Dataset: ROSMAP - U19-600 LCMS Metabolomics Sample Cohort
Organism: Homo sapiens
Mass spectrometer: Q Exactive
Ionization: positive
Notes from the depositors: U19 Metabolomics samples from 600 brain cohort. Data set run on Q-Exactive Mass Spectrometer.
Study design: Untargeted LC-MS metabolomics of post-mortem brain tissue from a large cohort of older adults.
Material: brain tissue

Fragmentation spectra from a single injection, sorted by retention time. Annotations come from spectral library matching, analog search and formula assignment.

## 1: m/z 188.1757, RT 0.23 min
72.0814/100.0 "C4H10N+"
100.0761/87.8 "C5H10NO+ loss of C4H12N2"
171.1491/47.2 "C9H19N2O+ loss of NH3"
188.1757/40.1 "precursor"
117.1025/13.3 "C5H13N2O+ loss of C4H9N"
84.0813/10.0 "C5H10N+"
130.0863/9.2
114.0916/8.5 "C6H12NO+ loss of C3H10N2"
70.0658/7.1 "C4H8N+"
73.0848/5.2
101.0794/4.9
172.1523/4.4
58.0659/4.3 "C3H8N+"
112.1123/3.4 "C7H14N+ loss of C2H8N2O"
60.0816/2.7
84.0449/2.5
130.0976/2.5
60.0564/2.4
116.0708/2.1
Assignment: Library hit: N1-Acetylspermidine; C9H21N3O; [M+H]+; C(C)(=O)NCCCNCCCCN.

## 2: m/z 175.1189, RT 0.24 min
70.0658/100.0 "C4H8N+"
175.1189/76.8 "precursor"
60.0564/73.8
116.0708/66.9 "C5H10NO2+ loss of CH5N3"
130.0975/25.9 "C5H12N3O+ loss of CH3NO"
158.0923/23.0 "C6H12N3O2+ loss of NH3"
72.0814/9.5 "C4H10N+"
159.0764/9.1
112.0872/8.9 "C5H10N3+ loss of CH5NO2"
113.0712/6.4 "C5H9N2O+ loss of CH6N2O"
71.0691/5.0
157.1083/4.6 "C6H13N4O+ loss of H2O"
115.0868/4.0
117.0741/3.7
134.0188/3.1
Assignment: Composition C6H15N4O2+; not identified further. Estimated probability 1.00.

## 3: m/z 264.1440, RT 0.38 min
200.1281/100.0 "C10H18NO3+ loss of CH2O2 + H2O"
246.1335/90.0 "C11H20NO5+ loss of H2O"
228.1230/53.7 "C11H18NO4+ loss of 2 H2O"
86.0970/26.7 "C5H12N+"
218.1387/22.9 "C10H20NO4+ loss of CH2O2"
131.0578/18.7
88.0398/16.6 "C3H6NO2+"
182.1176/15.2 "C10H16NO2+ loss of CH6O4"
150.0583/15.2
247.1370/13.1
201.1316/12.2
104.0532/7.5
132.1020/7.5 "C6H14NO2+"
229.1264/6.9
133.0318/6.5
171.0764/6.4
87.0320/6.4
190.0710/6.2 "C7H12NO5+ loss of C4H10O"
56.0503/4.9 "C3H6N+"
164.1070/4.5 "C10H14NO+"
210.1124/4.5 "C11H16NO3+ loss of 3 H2O"
128.1071/4.1 "C7H14NO+"
154.0498/3.7
98.0969/3.7
108.0447/3.5
264.1440/3.5 "precursor"
85.0290/3.3
219.1420/3.1
219.0798/3.1
144.1020/3.0
61.0114/2.9
159.0587/2.8
126.0551/2.7
136.0393/2.4
205.0643/2.4
115.0392/2.3
Assignment: C11H22NO6+; most likely C11H21NO6 as [M+H]+. No structure assigned. Estimated probability 0.98.
Ranked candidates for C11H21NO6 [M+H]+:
- CC(C)CC(NCC(=O)C(O)C(O)CO)C(=O)O: 19%
- CC(C)CC(NCC1(O)OCC(O)C1O)C(=O)O (in silico): 6%
- none of these: 75%

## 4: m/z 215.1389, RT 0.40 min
70.0658/100.0 "C4H8N+"
74.0971/43.9 "C4H12N+"
215.1390/23.6 "precursor"
71.0692/6.3
132.0768/5.8
197.1032/5.7
72.0814/4.3 "C4H10N+"
184.1082/4.1
116.0708/3.5
85.0654/3.3
84.0814/2.9
86.0969/2.8
200.1279/2.3
169.1335/2.2
144.0768/2.0
Assignment: Composition C10H19N2O3+; not identified further. Estimated probability 1.00.
Ranked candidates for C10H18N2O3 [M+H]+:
- H-Pro-Val-OH, CC(C)C(NC(=O)C1CCCN1)C(=O)O: 12%
- none of these: 88%

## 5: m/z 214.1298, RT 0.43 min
116.0708/100.0 "C5H10NO2+ loss of C3H6N4"
72.0815/51.4 "C4H10N+"
70.0658/29.0 "C4H8N+"
156.0656/13.1
84.0450/10.1 "C4H6NO+"
172.9522/7.5
128.9508/7.4
197.1032/5.7 "C8H13N4O2+ loss of NH3"
74.0065/5.6
86.0970/5.0 "C5H12N+"
175.0183/4.9
125.0712/4.8 "C6H9N2O+ loss of C2H7N3O"
113.0838/4.6
88.0761/4.5 "C4H10NO+"
146.9614/4.2
95.0496/4.1
195.0766/3.9
137.0836/3.9
125.0597/3.7
154.9413/3.7
115.0871/3.7
110.0968/3.6
97.0654/3.6
110.0716/3.6
74.0971/3.5
149.9612/3.3
120.0119/3.3
98.0604/3.2
198.1129/3.0
74.0606/3.0
130.0500/2.9
152.0711/2.8
179.0698/2.7
91.8870/2.7
170.1178/2.7
126.0913/2.6
Assignment: Composition C8H16N5O2+; not identified further. Estimated probability 0.93.

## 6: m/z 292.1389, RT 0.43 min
84.0813/100.0 "C5H10N+"
276.1441/41.6
268.8907/30.5
129.1023/29.9
258.1334/20.7
230.1387/18.8 "C11H20NO4+ loss of CH2O3"
250.8801/16.8
120.0810/14.3 "C8H10N+"
115.0756/13.0 "C6H11O2+"
277.1544/11.5
210.1124/10.8 "C11H16NO3+ loss of CH6O4"
147.0764/9.6
86.0970/9.4 "C5H12N+"
147.1126/9.0
132.1020/8.8 "C6H14NO2+"
130.0501/8.3 "C5H8NO3+"
179.0484/7.0
70.0658/5.8 "C4H8N+"
101.1076/5.6
88.0398/5.3 "C3H6NO2+"
130.0862/4.9 "C6H12NO2+"
72.0814/4.8 "C4H10N+"
71.0498/4.8 "C4H7O+"
212.1282/4.5 "C11H18NO3+ loss of CH4O4"
144.1019/3.9
95.0496/3.3
248.1495/3.2
97.0652/3.1
161.0683/3.1
162.0220/3.1
188.9248/2.8
164.1069/2.5
84.0450/2.5
74.0971/2.3
229.0706/2.2
76.0222/2.2
Assignment: Composition C12H22NO7+; not identified further. Estimated probability 0.92.

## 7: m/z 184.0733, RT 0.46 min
184.0733/100.0 "precursor"
86.0970/63.3 "C5H12N+ loss of H3PO4"
125.0000/41.4 "C2H6O4P+ loss of C3H9N"
60.0816/12.8 "C3H10N+"
113.9640/10.2
117.9801/4.8
87.1003/4.5
114.9566/4.3
84.9603/3.9
114.9678/3.4
114.9638/2.9
116.9720/2.6
129.1023/2.5
85.0289/2.4
124.0757/2.3
115.9642/2.1
125.0598/2.1
98.9845/2.0
98.0604/1.9
93.0703/1.9
99.0444/1.8
132.9667/1.7
95.0495/1.7
72.9378/1.7
116.9621/1.6
84.0813/1.6
125.0235/1.6
104.1073/1.6
97.0652/1.5
123.0806/1.5
111.0807/1.5
71.0736/1.4
72.0814/1.3
84.0450/1.3
139.1231/1.3
Assignment: Composition C5H15NO4P+; not identified further. Class: Organonitrogen compounds. Estimated probability 1.00.

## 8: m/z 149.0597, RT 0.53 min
103.0546/100.0 "C8H7+ loss of CH2O2"
107.0495/48.4 "C7H7O+ loss of C2H2O"
79.0548/39.1 "C6H7+ loss of C3H2O2"
84.0449/38.3
102.0554/11.0
131.0491/10.1 "C9H7O+ loss of H2O"
130.0500/10.1
104.0579/8.8
93.0703/7.7 "C7H9+ loss of C2O2"
149.0596/5.1 "precursor"
121.0650/5.1 "C8H9O+ loss of CO"
108.0528/4.7
128.0193/4.7
85.0483/4.2
80.0581/3.5
130.9665/3.3
56.0503/2.4
91.0547/2.2
105.0703/2.2
107.9508/2.1
133.0318/2.1
Assignment: C9H9O2+; most likely C9H8O2 as [M+H]+. No structure assigned. Estimated probability 0.99.

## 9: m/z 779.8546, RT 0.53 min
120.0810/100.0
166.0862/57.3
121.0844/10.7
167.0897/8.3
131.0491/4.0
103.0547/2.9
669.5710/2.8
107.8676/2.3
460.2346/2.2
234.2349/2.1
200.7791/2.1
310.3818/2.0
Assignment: Not annotated.

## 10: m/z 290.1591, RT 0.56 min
290.1595/100.0 "precursor"
86.0970/97.1 "C5H12N+"
85.0289/85.5 "C4H5O2+"
111.0443/50.1 "C6H7O2+"
268.8910/42.9
250.8801/29.7
129.0546/29.6 "C6H9O3+"
213.0758/27.1 "C10H13O5+ loss of C3H11NO"
173.1284/23.2
60.0816/23.0 "C3H10N+"
177.0868/18.9
231.0864/18.6 "C10H15O6+ loss of C3H9N"
201.1230/18.2
101.0601/15.0 "C5H9O2+"
169.0859/9.2 "C9H13O3+"
60.0451/8.7 "C2H6NO+"
147.0652/8.7 "C6H11O4+"
267.8825/8.3
70.0658/7.8 "C4H8N+"
185.0809/7.1 "C9H13O4+"
143.1178/6.8
144.1019/6.2 "C7H14NO2+"
272.1605/6.2
72.0815/6.1 "C4H10N+"
87.0557/6.0
237.9875/5.7
170.9139/5.7
74.0971/5.3 "C4H12N+"
109.0650/5.2 "C7H9O+"
112.0475/5.2
267.9993/4.8
69.0705/4.7 "C5H9+"
86.0323/4.7
129.1022/4.4
85.0653/4.3 "C5H9O+"
113.0712/4.3
Assignment: Fragments are those of a acylcarnitine. Mass fits CAR 6:1;O2, C13H23NO6, as [M+H]+.

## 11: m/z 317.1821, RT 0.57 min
86.0970/100.0 "C5H12N+"
201.1234/51.2 "C9H17N2O3+"
143.1179/47.3 "C7H15N2O+"
173.0784/27.1
148.0604/21.3 "C5H10NO4+"
72.0814/14.6 "C4H10N+"
229.1185/10.2 "C10H17N2O4+ loss of C3H8N2O"
240.1208/10.0
183.1129/10.0 "C9H15N2O2+"
144.0655/9.4 "C6H10NO3+"
171.1129/9.2 "C8H15N2O2+"
84.0450/9.1 "C4H6NO+"
70.0658/8.5 "C4H8N+"
102.0554/8.2 "C4H8NO2+"
245.0580/7.4
88.0399/7.4 "C3H6NO2+"
185.1648/7.3 "C10H21N2O+"
197.1285/6.9 "C10H17N2O2+"
162.0762/6.8 "C6H12NO4+"
130.0500/6.8 "C5H8NO3+"
205.0818/5.5 "C7H13N2O5+"
141.1023/5.2 "C7H13N2O+"
213.1596/5.2 "C11H21N2O2+"
170.0442/5.0
157.0495/4.4 "C7H9O4+"
116.0709/4.3 "C5H10NO2+"
273.0531/4.3
220.0187/4.3
156.1018/4.2 "C8H14NO2+"
120.0811/3.9
202.1264/3.8
228.1341/3.6
83.0497/3.4
174.0822/3.2
179.0334/3.2
97.0654/2.9
Assignment: C13H25N4O5+; most likely C13H24N4O5 as [M+H]+. No structure assigned. Estimated probability 0.90.

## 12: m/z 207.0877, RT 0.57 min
137.0458/100.0 "C5H5N4O+ loss of C4H6O"
207.0876/91.6 "precursor"
71.0498/34.1 "C4H7O+"
138.0492/5.8
184.9696/3.0
111.0807/3.0
113.0600/2.9
103.0394/2.3
171.0651/2.2
Assignment: C9H11N4O2+; most likely C9H10N4O2 as [M+H]+. No structure assigned. Estimated probability 0.95.
Ranked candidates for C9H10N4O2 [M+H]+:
- CC(=O)CCn1cnc2c(=O)[nH]cnc21 (in silico): 13%
- CC(=O)CCn1cnc2nc[nH]c(=O)c21 (in silico): 7%
- 9-(oxolan-2-yl)-1H-purin-6-one, O=c1[nH]cnc2c1ncn2C1CCCO1: 4%
- none of these: 76%

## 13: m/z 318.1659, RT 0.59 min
201.1234/100.0 "C9H17N2O3+"
86.0970/64.0 "C5H12N+"
229.1182/17.7 "C10H17N2O4+ loss of C3H7NO2"
159.0918/12.8 "C10H11N2+"
156.1019/11.9 "C8H14NO2+"
183.1127/10.5 "C9H15N2O2+"
202.1268/9.9
141.1022/9.9 "C7H13N2O+"
205.0815/6.3 "C7H13N2O5+"
170.0601/6.3 "C11H8NO+"
88.0398/5.8 "C3H6NO2+"
173.0786/5.5
70.0658/4.5 "C4H8N+"
188.0667/4.1 "C6H10N3O4+"
302.1133/3.6
87.1003/3.4
133.0609/2.9
84.0450/2.5
130.0653/2.4
143.1181/2.4
130.0497/2.4
132.0809/2.2
230.1217/2.2
98.0240/2.2
69.0705/2.2
90.0554/2.1
162.0763/2.1
72.0814/2.1
Assignment: C13H24N3O6+; most likely C13H23N3O6 as [M+H]+. No structure assigned. Class: Polypeptides. Estimated probability 0.98.
Ranked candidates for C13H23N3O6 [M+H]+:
- Asp-Ile-Ala, CCC(C)C(NC(=O)C(N)CC(=O)O)C(=O)NC(C)C(=O)O: 30%
- Ile-Asp-Ala, CCC(C)C(N)C(=O)NC(CC(=O)O)C(=O)NC(C)C(=O)O: 4%
- none of these: 66%

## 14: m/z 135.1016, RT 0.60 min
59.0499/100.0 "C3H7O+ loss of C3H8O2"
74.0243/20.5
88.0398/13.6
91.0546/5.2
60.0532/3.7
109.0286/2.6
79.0548/2.1
117.9596/2.0
Assignment: C6H15O3+; most likely C6H14O3 as [M+H]+. No structure assigned. Estimated probability 0.97.

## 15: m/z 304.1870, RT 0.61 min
148.0604/100.0 "C5H10NO4+"
130.0500/59.3 "C5H8NO3+"
86.0969/53.2 "C5H12N+"
88.0398/40.2 "C3H6NO2+"
84.0450/28.0 "C4H6NO+"
191.1026/24.3 "C7H15N2O4+"
102.0553/24.0 "C4H8NO2+"
187.1441/21.7 "C9H19N2O2+"
215.1391/17.1 "C10H19N2O3+ loss of C3H7NO2"
74.0607/14.3 "C3H8NO+"
142.1228/11.9 "C8H16NO+"
158.0448/9.3 "C6H8NO4+"
61.0405/6.8
87.1005/3.2
173.0921/3.1
183.1014/2.7
149.0640/2.7
132.1021/2.6
215.1488/2.5
122.0276/2.5
70.0659/2.5
167.0704/2.5
74.0972/2.4
72.0816/2.4
163.0754/2.4
188.1473/2.3
226.0806/2.2
181.0863/2.1
165.0913/2.1
156.1017/2.1
253.2660/2.0
Assignment: C13H26N3O5+; most likely C13H25N3O5 as [M+H]+. No structure assigned. Estimated probability 0.99.

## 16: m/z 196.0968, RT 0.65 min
136.0757/100.0 "C8H10NO+ loss of C2H4O2"
137.0597/49.2 "C8H9O2+ loss of C2H5NO"
179.0703/24.3 "C10H11O3+ loss of NH3"
119.0494/17.3 "C8H7O+ loss of C2H7NO2"
147.0441/11.6 "C9H7O2+ loss of CH7NO"
137.0791/9.9
172.9524/9.6
154.9417/5.3
196.0971/5.3 "precursor"
91.0548/4.5 "C7H7+"
138.0630/4.1
180.0737/2.4
151.0754/2.1 "C9H11O2+ loss of CH3NO"
83.0497/2.1
Assignment: C10H13NO3, [M+H]+: Tyrosine methyl ester or an isomer (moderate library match). COC(=O)C(N)Cc1ccc(O)cc1

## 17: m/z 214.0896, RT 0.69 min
151.0992/100.0 "C9H13NO+•"
136.0758/43.2 "C8H10NO+ loss of C2H6OS"
152.1026/11.6
88.0764/4.2 "C4H10NO+"
137.0790/3.8
172.9526/3.2
214.0897/3.0 "precursor"
95.0496/2.1
Assignment: C10H16NO2S+; most likely C10H15NO2S as [M+H]+. No structure assigned. Class: Pyridines and derivatives. Estimated probability 0.95.
Ranked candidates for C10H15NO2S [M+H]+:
- 4-methoxy-3,5-dimethyl-2-(methylsulfinylmethyl)pyridine, COc1c(C)cnc(CS(C)=O)c1C: 15%
- none of these: 85%

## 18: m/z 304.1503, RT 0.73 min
148.0604/100.0 "C5H10NO4+"
86.0969/91.6 "C5H12N+"
130.0500/85.6 "C5H8NO3+"
127.0504/77.1 "C5H7N2O2+"
88.0398/60.8 "C3H6NO2+"
159.0916/60.4 "C10H11N2+"
132.1019/59.9 "C6H14NO2+"
84.0450/37.7 "C4H6NO+"
102.0553/35.4 "C4H8NO2+"
173.0557/24.4 "C6H9N2O4+"
289.1178/24.1
167.0703/23.8 "C9H11O3+"
145.0607/22.3 "C5H9N2O3+"
130.0652/20.6 "C9H8N+"
132.0810/20.2 "C9H10N+"
101.0713/19.3 "C4H9N2O+"
158.0448/17.7 "C6H8NO4+"
170.0602/15.9 "C11H8NO+"
109.0651/15.7 "C7H9O+"
185.0810/13.0 "C9H13O4+"
122.0274/9.8
128.0538/8.3
253.8801/7.0
247.1292/6.6 "C10H19N2O5+ loss of C2H3NO"
144.0809/6.5 "C10H10N+"
91.8875/6.3
149.0593/5.9 "C9H9O2+"
139.0756/5.7 "C8H11O2+"
87.1002/5.1
120.0812/5.1 "C8H10N+"
136.0394/4.9 "C7H6NO2+"
56.0503/4.7 "C3H6N+"
201.1235/4.4 "C9H17N2O3+"
297.9445/4.1
131.0535/4.1
269.0627/4.1
Assignment: C12H22N3O6+; most likely C12H21N3O6 as [M+H]+. No structure assigned. Estimated probability 0.98.
Ranked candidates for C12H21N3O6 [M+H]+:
- Gly-Asp-Ile, CCC(C)C(NC(=O)C(CC(=O)O)NC(=O)CN)C(=O)O: 11%
- Gly-Asp-Leu, CC(C)CC(NC(=O)C(CC(=O)O)NC(=O)CN)C(=O)O: 7%
- none of these: 82%
